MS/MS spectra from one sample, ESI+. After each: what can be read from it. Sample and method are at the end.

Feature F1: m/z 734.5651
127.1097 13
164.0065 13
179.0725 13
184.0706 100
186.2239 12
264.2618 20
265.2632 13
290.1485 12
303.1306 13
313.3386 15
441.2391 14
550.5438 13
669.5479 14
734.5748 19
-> Level 3: PC 32:0 | C40H80NO8P | [M+H]+. RT 670 s.
Peak formulas, by exact mass: 290.1485: C13H25NO4P+; 734.5748: C40H81NO8P+ precursor

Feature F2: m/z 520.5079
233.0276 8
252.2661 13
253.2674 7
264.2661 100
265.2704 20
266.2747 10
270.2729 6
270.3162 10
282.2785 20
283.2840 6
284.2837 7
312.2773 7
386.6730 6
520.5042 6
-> Cer 18:1;O2/16:0, C34H67NO3, [M+H-H2O]+; ceramide by its class-specific fragments. RT 754 s.
Peak formulas, by exact mass: 252.2661: C17H34N+; 264.2661: C18H34N+; 270.3162: C18H40N+; 282.2785: C18H36NO+; 520.5042: C34H66NO2+ precursor

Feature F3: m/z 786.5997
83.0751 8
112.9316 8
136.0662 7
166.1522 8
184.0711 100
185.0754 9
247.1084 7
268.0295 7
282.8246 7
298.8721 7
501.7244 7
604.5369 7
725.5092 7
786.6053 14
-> phosphatidylcholine; PC 36:2; C44H84NO8P; [M+H]+. RT 807 s.
Peak formulas, by exact mass: 247.1084: C11H20O4P+; 604.5369: C35H75NO4P+; 786.6053: C44H85NO8P+ precursor

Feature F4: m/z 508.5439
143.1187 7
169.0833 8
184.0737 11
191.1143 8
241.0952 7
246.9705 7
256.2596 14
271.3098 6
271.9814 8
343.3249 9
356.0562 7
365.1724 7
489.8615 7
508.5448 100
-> Unassigned. RT 534 s.

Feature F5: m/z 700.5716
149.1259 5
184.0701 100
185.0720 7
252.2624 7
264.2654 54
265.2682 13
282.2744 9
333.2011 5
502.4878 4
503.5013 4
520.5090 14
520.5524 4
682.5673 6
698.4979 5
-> hexosylceramide; HexCer 18:1;O2/16:0; C40H77NO8; [M+H]+. RT 655 s.
Peak formulas, by exact mass: 264.2654: C18H34N+; 520.5090: C34H66NO2+

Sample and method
Organism listed for the study: Homo sapiens
MS platform: maXis
Preparation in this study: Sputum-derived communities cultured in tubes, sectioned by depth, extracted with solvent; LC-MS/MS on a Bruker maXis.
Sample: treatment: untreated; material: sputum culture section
Study: 3D WinCF Tubes
Repository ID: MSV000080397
